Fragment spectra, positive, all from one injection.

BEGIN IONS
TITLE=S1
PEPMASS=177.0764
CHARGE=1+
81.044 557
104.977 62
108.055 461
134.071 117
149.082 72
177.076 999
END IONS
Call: Ion formula C8H9N4O+; adduct and structure open. RT 215 s. Collision energy 35.
Peak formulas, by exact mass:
  81.044 C4H5N2+ (loss of C4H4N2O)
  108.055 C5H6N3+ (loss of C3H3NO)
  134.071 C7H8N3+ (loss of HNCO)
  149.082 C7H9N4+ (loss of CO)
  177.076 precursor

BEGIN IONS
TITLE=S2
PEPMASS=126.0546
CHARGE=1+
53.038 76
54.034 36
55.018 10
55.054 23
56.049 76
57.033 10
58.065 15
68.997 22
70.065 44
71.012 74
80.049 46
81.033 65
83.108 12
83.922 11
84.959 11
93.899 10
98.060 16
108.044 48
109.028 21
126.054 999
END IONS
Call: Ion formula C6H8NO2+; adduct and structure open. RT 213 s. Collision energy 35.
Peak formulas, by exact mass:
  53.038 C4H5+ (loss of C2H3NO2)
  54.034 C3H4N+ (loss of C3H4O2)
  55.018 C3H3O+ (loss of C3H5NO)
  55.054 C4H7+ (loss of C2HNO2)
  56.049 C3H6N+ (loss of C3H2O2)
  57.033 C3H5O+ (loss of C3H3NO)
  68.997 C3HO2+ (loss of C3H7N)
  70.065 C4H8N+ (loss of C2O2)
  71.012 C3H3O2+ (loss of C3H5N)
  80.049 C5H6N+ (loss of CH2O2)
  81.033 C5H5O+ (loss of CH3NO)
  98.060 C5H8NO+ (loss of CO)
  108.044 C6H6NO+ (loss of H2O)
  109.028 C6H5O2+ (loss of NH3)
  126.054 precursor

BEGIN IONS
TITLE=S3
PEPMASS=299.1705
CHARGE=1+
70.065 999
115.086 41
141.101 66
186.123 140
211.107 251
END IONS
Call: C13H23N4O4+; most likely C13H22N4O4 as [M+H]+. No structure assigned. Likely class: Polypeptides. RT 216 s. Collision energy 35.
Ranked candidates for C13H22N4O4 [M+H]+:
  CC(=O)NC(C)C(=O)N1CCCC1C(=O)NC(C)C(N)=O 30%
  CC(=O)NC(C)C(=O)NC(C)C(=O)N1CCCC1C(N)=O (in silico) 6%
  not listed 64%
Peak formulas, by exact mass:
  70.065 C4H8N+
  115.086 C5H11N2O+
  141.101 C7H13N2O+
  186.123 C8H16N3O2+
  211.107 C10H15N2O3+ (loss of C3H8N2O)

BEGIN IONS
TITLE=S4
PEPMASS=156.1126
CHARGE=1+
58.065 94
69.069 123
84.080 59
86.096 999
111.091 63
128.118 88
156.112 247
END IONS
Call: Ion formula C7H14N3O+; adduct and structure open. RT 210 s. Collision energy 35.
Peak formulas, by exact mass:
  58.065 C3H8N+ (loss of C4H6N2O)
  69.069 C5H9+ (loss of C2H5N3O)
  84.080 C5H10N+ (loss of C2H4N2O)
  86.096 C5H12N+ (loss of C2H2N2O)
  111.091 C6H11N2+ (loss of CH3NO)
  128.118 C6H14N3+ (loss of CO)
  156.112 precursor

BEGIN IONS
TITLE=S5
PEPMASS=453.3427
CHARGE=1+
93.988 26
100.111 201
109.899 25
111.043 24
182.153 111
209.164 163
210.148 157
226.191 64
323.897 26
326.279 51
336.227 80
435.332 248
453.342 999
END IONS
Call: Ion formula C24H45N4O4+; adduct and structure open. Likely class: Lactams. RT 211 s. Collision energy 35.
Peak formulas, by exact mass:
  100.111 C6H14N+
  111.043 C6H7O2+
  182.153 C11H20NO+
  209.164 C12H21N2O+
  210.148 C12H20NO2+
  226.191 C12H24N3O+
  326.279 C18H36N3O2+
  336.227 C18H30N3O3+
  435.332 C24H43N4O3+ (loss of H2O)
  453.342 precursor

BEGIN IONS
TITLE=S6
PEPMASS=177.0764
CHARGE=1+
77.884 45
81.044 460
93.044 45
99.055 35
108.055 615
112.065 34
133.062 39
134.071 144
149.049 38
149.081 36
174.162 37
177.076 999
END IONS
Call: Ion formula C8H9N4O+; adduct and structure open. RT 212 s. Collision energy 35.
Peak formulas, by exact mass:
  81.044 C4H5N2+ (loss of C4H4N2O)
  93.044 C5H5N2+ (loss of C3H4N2O)
  99.055 C4H7N2O+ (loss of C4H2N2)
  108.055 C5H6N3+ (loss of C3H3NO)
  134.071 C7H8N3+ (loss of HNCO)
  149.081 C7H9N4+ (loss of CO)
  177.076 precursor

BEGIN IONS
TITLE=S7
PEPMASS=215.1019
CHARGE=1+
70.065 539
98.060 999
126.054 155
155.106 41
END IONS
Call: C9H15N2O4+; most likely C9H14N2O4 as [M+H]+. No structure assigned. Likely class: Carboxylic acids and derivatives. RT 216 s. Collision energy 35.
Ranked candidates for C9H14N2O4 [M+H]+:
  CC(NC(=O)C1CCCN1C=O)C(=O)O (in silico) 19%
  not listed 81%
Peak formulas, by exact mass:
  70.065 C4H8N+
  98.060 C5H8NO+
  126.054 C6H8NO2+ (loss of C3H7NO2)

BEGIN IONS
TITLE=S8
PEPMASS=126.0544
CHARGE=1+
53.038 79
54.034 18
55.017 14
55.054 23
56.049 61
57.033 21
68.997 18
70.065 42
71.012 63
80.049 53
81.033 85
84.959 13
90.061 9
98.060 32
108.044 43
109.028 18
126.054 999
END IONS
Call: Ion formula C6H8NO2+; adduct and structure open. RT 210 s. Collision energy 35.
Peak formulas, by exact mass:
  53.038 C4H5+ (loss of C2H3NO2)
  54.034 C3H4N+ (loss of C3H4O2)
  55.017 C3H3O+ (loss of C3H5NO)
  55.054 C4H7+ (loss of C2HNO2)
  56.049 C3H6N+ (loss of C3H2O2)
  57.033 C3H5O+ (loss of C3H3NO)
  68.997 C3HO2+ (loss of C3H7N)
  70.065 C4H8N+ (loss of C2O2)
  71.012 C3H3O2+ (loss of C3H5N)
  80.049 C5H6N+ (loss of CH2O2)
  81.033 C5H5O+ (loss of CH3NO)
  98.060 C5H8NO+ (loss of CO)
  108.044 C6H6NO+ (loss of H2O)
  109.028 C6H5O2+ (loss of NH3)
  126.054 precursor

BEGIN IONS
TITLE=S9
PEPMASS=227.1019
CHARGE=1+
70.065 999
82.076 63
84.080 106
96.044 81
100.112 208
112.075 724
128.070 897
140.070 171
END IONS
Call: Ion formula C10H15N2O4+; adduct and structure open. Likely class: Carboxylic acids and derivatives. RT 214 s. Collision energy 35.
Peak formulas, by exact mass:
  70.065 C4H8N+
  84.080 C5H10N+
  96.044 C5H6NO+
  112.075 C6H10NO+
  128.070 C6H10NO2+ (loss of C4H5NO2)
  140.070 C7H10NO2+ (loss of C3H5NO2)

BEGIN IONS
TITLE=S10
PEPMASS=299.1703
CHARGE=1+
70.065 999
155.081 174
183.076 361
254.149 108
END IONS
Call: Ion formula C13H23N4O4+; adduct and structure open. RT 212 s. Collision energy 35.
Peak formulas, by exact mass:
  70.065 C4H8N+
  155.081 C7H11N2O2+
  183.076 C8H11N2O3+
  254.149 C12H20N3O3+ (loss of CH3NO)

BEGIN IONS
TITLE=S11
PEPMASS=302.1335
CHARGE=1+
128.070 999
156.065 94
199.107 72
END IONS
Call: C12H20N3O6+; most likely C12H19N3O6 as [M+H]+. No structure assigned. RT 213 s. Collision energy 35.
Ranked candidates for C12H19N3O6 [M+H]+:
  COC(=O)N1CCCC1C(=O)NC(C)C(=O)NCC(=O)O (in silico) 21%
  not listed 79%
Peak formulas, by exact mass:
  128.070 C6H10NO2+
  156.065 C7H10NO3+
  199.107 C9H15N2O3+

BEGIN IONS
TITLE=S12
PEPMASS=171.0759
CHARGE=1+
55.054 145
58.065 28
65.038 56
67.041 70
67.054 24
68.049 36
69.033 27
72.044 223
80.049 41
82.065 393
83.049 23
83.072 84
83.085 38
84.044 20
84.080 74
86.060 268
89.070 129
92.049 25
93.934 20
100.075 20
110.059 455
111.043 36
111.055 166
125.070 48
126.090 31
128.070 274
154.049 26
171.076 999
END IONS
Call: C7H11N2O3+; most likely C7H10N2O3 as [M+H]+. No structure assigned. RT 213 s. Collision energy 35.
Ranked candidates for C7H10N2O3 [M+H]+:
  CC1=C(C(=O)O)C(C)NC(=O)N1 49%
  5-cyclopropyl-2-oxoimidazolidine-4-carboxylic acid, O=C1NC(C(=O)O)C(C2CC2)N1 4%
  not listed 47%
Peak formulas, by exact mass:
  55.054 C4H7+
  58.065 C3H8N+
  65.038 C5H5+
  67.054 C5H7+
  68.049 C4H6N+
  69.033 C4H5O+
  72.044 C3H6NO+ (loss of C4H5NO2)
  80.049 C5H6N+ (loss of C2H5NO3)
  82.065 C5H8N+ (loss of C2H3NO3)
  83.049 C5H7O+ (loss of C2H4N2O2)
  83.085 C6H11+ (loss of CN2O3)
  84.044 C4H6NO+ (loss of C3H5NO2)
  84.080 C5H10N+ (loss of C2HNO3)
  86.060 C4H8NO+ (loss of C3H3NO2)
  89.070 C3H9N2O+ (loss of C4H2O2)
  92.049 C6H6N+ (loss of CH5NO3)
  100.075 C5H10NO+ (loss of C2HNO2)
  110.059 C6H8NO+ (loss of CH3NO2)
  111.043 C6H7O2+ (loss of CH4N2O)
  111.055 C5H7N2O+ (loss of C2H4O2)
  125.070 C6H9N2O+ (loss of CH2O2)
  128.070 C6H10NO2+ (loss of HNCO)
  154.049 C7H8NO3+ (loss of NH3)
  171.076 precursor

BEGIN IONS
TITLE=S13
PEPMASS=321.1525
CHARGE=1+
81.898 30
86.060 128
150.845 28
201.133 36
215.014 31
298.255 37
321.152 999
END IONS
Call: Ion formula C13H22N4NaO4+; adduct and structure open. This ion alone may not settle the call. RT 211 s. Collision energy 35.
Peak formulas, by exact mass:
  86.060 C4H8NO+
  201.133 C8H17N4O2+
  321.152 precursor

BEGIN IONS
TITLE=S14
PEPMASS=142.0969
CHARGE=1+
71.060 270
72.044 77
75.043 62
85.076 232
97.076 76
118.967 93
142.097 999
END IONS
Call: Ion formula C6H12N3O+; adduct and structure open. RT 210 s. Collision energy 35.
Peak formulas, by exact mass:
  71.060 C3H7N2+ (loss of C3H5NO)
  72.044 C3H6NO+ (loss of C3H6N2)
  85.076 C4H9N2+ (loss of C2H3NO)
  97.076 C5H9N2+ (loss of CH3NO)
  142.097 precursor

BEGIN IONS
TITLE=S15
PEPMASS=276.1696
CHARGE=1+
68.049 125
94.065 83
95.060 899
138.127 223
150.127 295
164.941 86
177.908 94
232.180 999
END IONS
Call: Ion formula C15H22N3O2+; adduct and structure open. RT 215 s. Collision energy 35.
Ranked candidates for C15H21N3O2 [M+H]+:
  CCCCCc1cccn1C(Cc1cnc[nH]1)C(=O)O (in silico) 12%
  not listed 88%
Peak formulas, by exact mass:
  68.049 C4H6N+
  94.065 C6H8N+
  95.060 C5H7N2+
  138.127 C9H16N+
  150.127 C10H16N+
  232.180 C14H22N3+ (loss of CO2)

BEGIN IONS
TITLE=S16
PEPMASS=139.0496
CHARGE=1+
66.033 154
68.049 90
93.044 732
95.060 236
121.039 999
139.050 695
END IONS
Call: Putatively Urocanic acid (C6H6N2O2, [M+H]+): c1(C=CC(=O)O)cnc[nH]1. Compound class: Organoheterocyclic compounds / Azoles. RT 213 s. Collision energy 35.
Peak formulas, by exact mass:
  66.033 C4H4N+ (loss of C2H3NO2)
  68.049 C4H6N+ (loss of C2HNO2)
  93.044 C5H5N2+ (loss of CH2O2)
  95.060 C5H7N2+ (loss of CO2)
  121.039 C6H5N2O+ (loss of H2O)
  139.050 precursor

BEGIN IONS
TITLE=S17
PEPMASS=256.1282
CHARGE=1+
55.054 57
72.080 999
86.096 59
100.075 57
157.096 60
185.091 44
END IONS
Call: Ion formula C11H18N3O4+; adduct and structure open. Likely class: Carboxylic acids and derivatives. RT 211 s. Collision energy 35.
Peak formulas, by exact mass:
  55.054 C4H7+
  72.080 C4H10N+
  86.096 C5H12N+
  100.075 C5H10NO+
  157.096 C7H13N2O2+ (loss of C4H5NO2)
  185.091 C8H13N2O3+ (loss of C3H5NO)

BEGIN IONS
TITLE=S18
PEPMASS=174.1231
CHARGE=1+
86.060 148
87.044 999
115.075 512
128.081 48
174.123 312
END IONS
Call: C7H16N3O2+; most likely C7H15N3O2 as [M+H]+. No structure assigned. Likely class: Carboxylic acids and derivatives. RT 214 s. Collision energy 35.
Ranked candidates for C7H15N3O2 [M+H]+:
  ethyl 4-(diaminomethylideneamino)butanoate, CCOC(=O)CCCNC(=N)N (in silico) 17%
  not listed 83%
Peak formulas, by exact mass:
  86.060 C4H8NO+ (loss of C3H8N2O)
  87.044 C4H7O2+ (loss of C3H9N3)
  115.075 C6H11O2+ (loss of CH5N3)
  128.081 C5H10N3O+ (loss of C2H6O)
  174.123 precursor

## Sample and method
Organism or sample type: Homo sapiens
Acquired on: Obitrap ID-X Tribrid
Material: tibial bone
Decomposition stage: Fresh
Clinical group: deceased body donor
Time: 2-10 days (fresh, pre-placement)
Method: HILIC, positive ESI, metabolomics
Data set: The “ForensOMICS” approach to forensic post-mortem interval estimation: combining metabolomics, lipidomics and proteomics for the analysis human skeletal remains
